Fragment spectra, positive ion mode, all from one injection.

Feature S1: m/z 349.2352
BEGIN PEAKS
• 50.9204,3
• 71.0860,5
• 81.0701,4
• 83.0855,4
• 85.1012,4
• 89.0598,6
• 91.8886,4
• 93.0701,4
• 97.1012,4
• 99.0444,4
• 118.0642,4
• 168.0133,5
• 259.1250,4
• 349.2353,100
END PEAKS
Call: Ion formula C19H34NaO4+; adduct and structure open. Another ion of the same compound would help confirm this. Confidence 0.91. RT 5.7 min.
Annotated peaks: m/z 71.0860 C5H11+; m/z 81.0701 C6H9+; m/z 83.0855 C6H11+; m/z 85.1012 C6H13+; m/z 93.0701 C7H9+; m/z 97.1012 C7H13+; m/z 99.0444 C5H7O2+; m/z 349.2353 C19H34NaO4+ (precursor)

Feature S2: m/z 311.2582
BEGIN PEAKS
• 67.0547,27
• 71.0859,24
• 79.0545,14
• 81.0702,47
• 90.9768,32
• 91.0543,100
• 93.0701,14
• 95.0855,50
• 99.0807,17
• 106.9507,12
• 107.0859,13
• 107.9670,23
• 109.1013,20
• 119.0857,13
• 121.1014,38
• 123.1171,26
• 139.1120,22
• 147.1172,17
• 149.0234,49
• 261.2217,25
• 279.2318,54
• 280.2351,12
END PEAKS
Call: Ion formula C19H35O3+; adduct and structure open. Confidence 0.99. RT 5.7 min.
Annotated peaks: m/z 67.0547 C5H7+; m/z 71.0859 C5H11+; m/z 79.0545 C6H7+; m/z 81.0702 C6H9+; m/z 91.0543 C7H7+; m/z 93.0701 C7H9+; m/z 95.0855 C7H11+; m/z 99.0807 C6H11O+; m/z 107.0859 C8H11+; m/z 109.1013 C8H13+; m/z 119.0857 C9H11+; m/z 121.1014 C9H13+; m/z 123.1171 C9H15+; m/z 139.1120 C9H15O+; m/z 147.1172 C11H15+; m/z 261.2217 C18H29O+ loss of CH6O2; m/z 279.2318 C18H31O2+ loss of CH4O

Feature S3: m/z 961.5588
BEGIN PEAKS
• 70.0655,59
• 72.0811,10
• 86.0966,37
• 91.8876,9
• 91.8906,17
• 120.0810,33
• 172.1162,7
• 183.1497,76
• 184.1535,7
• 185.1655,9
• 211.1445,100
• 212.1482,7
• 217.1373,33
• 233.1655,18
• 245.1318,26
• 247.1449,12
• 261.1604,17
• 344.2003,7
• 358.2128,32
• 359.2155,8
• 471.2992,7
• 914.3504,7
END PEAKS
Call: C51H77N8O8S+; most likely C51H76N8O8S as [M+H]+. No structure assigned. Likely class: Carboxylic acids and derivatives. Confidence 0.91. RT 5.8 min.
Annotated peaks: m/z 70.0655 C4H8N+; m/z 72.0811 C4H10N+; m/z 86.0966 C5H12N+; m/z 120.0810 C8H10N+; m/z 172.1162 C9H18NS+; m/z 183.1497 C10H19N2O+; m/z 185.1655 C10H21N2O+; m/z 217.1373 C10H21N2OS+; m/z 233.1655 C14H21N2O+

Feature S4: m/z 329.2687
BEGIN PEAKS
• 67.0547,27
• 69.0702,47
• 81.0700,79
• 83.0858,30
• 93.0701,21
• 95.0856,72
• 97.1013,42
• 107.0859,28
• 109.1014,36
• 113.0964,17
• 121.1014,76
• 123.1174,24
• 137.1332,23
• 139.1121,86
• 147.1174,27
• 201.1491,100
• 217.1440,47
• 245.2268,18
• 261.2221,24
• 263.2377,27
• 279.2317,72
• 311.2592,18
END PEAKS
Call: C19H37O4+; most likely C19H36O4 as [M+H]+. No structure assigned. Confidence 0.85. RT 5.8 min.
Annotated peaks: m/z 67.0547 C5H7+; m/z 69.0702 C5H9+; m/z 81.0700 C6H9+; m/z 83.0858 C6H11+; m/z 93.0701 C7H9+; m/z 95.0856 C7H11+; m/z 97.1013 C7H13+; m/z 107.0859 C8H11+; m/z 109.1014 C8H13+; m/z 113.0964 C7H13O+; m/z 121.1014 C9H13+; m/z 123.1174 C9H15+; m/z 137.1332 C10H17+; m/z 139.1121 C9H15O+; m/z 147.1174 C11H15+; m/z 201.1491 C11H21O3+; m/z 217.1440 C11H21O4+; m/z 245.2268 C18H29+ loss of CH8O4; m/z 261.2221 C18H29O+ loss of CH8O3; m/z 263.2377 C18H31O+ loss of CH6O3; m/z 279.2317 C18H31O2+ loss of CH6O2; m/z 311.2592 C19H35O3+ loss of H2O

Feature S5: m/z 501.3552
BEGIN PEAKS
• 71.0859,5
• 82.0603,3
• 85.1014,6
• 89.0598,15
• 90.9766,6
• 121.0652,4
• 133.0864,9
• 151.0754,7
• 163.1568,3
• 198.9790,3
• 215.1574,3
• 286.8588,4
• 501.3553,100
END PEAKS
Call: C29H50NaO5+; most likely C29H50O5 as [M+Na]+. No structure assigned. Likely class: Prenol lipids. Another ion of the same compound would help confirm this. Confidence 0.92. RT 5.6 min.
Annotated peaks: m/z 71.0859 C5H11+; m/z 85.1014 C6H13+; m/z 121.0652 C8H9O+; m/z 151.0754 C9H11O2+; m/z 501.3553 C29H50NaO5+ (precursor)

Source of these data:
Source: Homo sapiens
Instrument: Q Exactive
Preparation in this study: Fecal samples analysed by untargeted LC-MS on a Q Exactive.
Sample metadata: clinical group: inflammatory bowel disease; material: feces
Project: IBD Stool Samples Metabolomics
MassIVE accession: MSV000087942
